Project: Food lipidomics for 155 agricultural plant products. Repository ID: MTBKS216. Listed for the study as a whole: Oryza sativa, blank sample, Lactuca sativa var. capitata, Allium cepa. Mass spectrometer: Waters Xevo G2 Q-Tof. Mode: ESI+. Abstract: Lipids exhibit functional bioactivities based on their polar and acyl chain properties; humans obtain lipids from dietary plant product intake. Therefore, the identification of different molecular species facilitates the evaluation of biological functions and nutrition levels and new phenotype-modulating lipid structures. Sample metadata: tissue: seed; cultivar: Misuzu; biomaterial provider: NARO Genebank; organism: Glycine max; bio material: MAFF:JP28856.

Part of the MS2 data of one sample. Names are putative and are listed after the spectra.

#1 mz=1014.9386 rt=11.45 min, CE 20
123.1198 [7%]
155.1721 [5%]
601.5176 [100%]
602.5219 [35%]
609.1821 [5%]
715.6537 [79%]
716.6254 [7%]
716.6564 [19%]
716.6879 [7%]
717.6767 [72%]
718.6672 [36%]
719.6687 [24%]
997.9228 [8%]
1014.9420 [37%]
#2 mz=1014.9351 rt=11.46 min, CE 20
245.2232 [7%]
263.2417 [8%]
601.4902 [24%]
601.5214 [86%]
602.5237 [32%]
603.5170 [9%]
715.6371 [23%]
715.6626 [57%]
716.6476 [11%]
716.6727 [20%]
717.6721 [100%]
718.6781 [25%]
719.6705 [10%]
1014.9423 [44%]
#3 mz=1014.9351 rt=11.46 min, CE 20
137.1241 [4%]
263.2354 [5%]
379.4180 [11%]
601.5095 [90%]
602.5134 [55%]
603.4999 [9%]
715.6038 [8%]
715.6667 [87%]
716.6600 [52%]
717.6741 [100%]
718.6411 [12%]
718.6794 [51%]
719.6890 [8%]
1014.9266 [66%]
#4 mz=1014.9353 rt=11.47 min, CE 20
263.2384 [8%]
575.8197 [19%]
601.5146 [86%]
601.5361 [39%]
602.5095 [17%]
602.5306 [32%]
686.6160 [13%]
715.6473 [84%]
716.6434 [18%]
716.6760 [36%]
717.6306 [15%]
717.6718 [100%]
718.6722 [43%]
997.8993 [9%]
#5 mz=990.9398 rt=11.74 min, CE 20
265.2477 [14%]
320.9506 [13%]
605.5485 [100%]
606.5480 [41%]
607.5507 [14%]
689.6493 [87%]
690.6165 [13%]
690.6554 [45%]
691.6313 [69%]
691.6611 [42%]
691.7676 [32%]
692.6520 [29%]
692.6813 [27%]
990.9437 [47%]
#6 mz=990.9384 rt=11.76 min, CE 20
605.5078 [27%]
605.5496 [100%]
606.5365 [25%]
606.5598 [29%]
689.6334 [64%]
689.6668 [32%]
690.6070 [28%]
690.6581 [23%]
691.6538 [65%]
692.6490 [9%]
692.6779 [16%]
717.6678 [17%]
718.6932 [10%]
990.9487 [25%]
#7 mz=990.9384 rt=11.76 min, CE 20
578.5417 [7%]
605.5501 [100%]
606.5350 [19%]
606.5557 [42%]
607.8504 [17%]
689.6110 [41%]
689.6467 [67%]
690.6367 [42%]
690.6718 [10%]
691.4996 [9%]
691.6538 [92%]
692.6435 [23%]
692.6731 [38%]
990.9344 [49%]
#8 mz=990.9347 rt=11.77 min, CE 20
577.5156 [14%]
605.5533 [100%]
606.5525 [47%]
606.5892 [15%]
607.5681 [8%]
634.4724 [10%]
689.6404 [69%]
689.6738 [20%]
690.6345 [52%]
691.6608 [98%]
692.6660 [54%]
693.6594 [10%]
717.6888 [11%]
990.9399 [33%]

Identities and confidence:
1 (1014.9386): Composition C65H124NO6+; not identified further. Likely class: Glycerolipids. (p = 0.98).
Assigned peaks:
- 1014.9420 = precursor
- 997.9228 = C65H121O6+ loss of NH3
- 718.6672 = C46H88NO4+
- 717.6767 = C47H89O4+
- 716.6879 = C47H90NO3+
- 716.6254 = C45H82NO5+
- 601.5176 = C39H69O4+
2 (1014.9351): Composition C65H124NO6+; not identified further. Likely class: Glycerolipids. (p = 0.98).
Assigned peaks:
- 1014.9423 = precursor
- 717.6721 = C47H89O4+
- 716.6727 = C43H90NO6+
- 715.6626 = C47H87O4+
- 601.5214 = C39H69O4+
3 (1014.9351): The ion is best explained as C65H124NO6+.
Assigned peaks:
- 719.6890 = C47H91O4+
- 718.6411 = C45H84NO5+
- 717.6741 = C47H89O4+
- 716.6600 = C46H86NO4+
- 715.6667 = C47H87O4+
- 603.4999 = C38H67O5+
- 602.5134 = C38H68NO4+
4 (1014.9353): Composition C65H124NO6+; not identified further. Likely class: Glycerolipids. (p = 0.92).
Assigned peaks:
- 717.6718 = C47H89O4+
- 716.6760 = C43H90NO6+
- 263.2384 = C18H31O+
5 (990.9398): Composition C63H124NO6+; not identified further. Likely class: Glycerolipids.
Assigned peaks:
- 990.9437 = precursor
- 692.6520 = C44H86NO4+
- 691.7676 = C48H99O+
- 691.6611 = C45H87O4+
- 689.6493 = C45H85O4+
- 606.5480 = C38H72NO4+
- 605.5485 = C39H73O4+
6 (990.9384): Composition C63H124NO6+; not identified further. Likely class: Glycerolipids.
Assigned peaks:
- 990.9487 = precursor
- 605.5496 = C39H73O4+
7 (990.9384): Composition C63H124NO6+; not identified further. Likely class: Glycerolipids. (p = 1.00).
Assigned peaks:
- 990.9344 = precursor
- 690.6718 = C45H88NO3+
- 690.6367 = C44H84NO4+
- 689.6467 = C45H85O4+
- 605.5501 = C39H73O4+
8 (990.9347): Composition C63H124NO6+; not identified further. Likely class: Glycerolipids. (p = 1.00).
Assigned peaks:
- 990.9399 = precursor
- 691.6608 = C45H87O4+
- 689.6404 = C45H85O4+
- 607.5681 = C39H75O4+
- 605.5533 = C39H73O4+
- 577.5156 = C37H69O4+
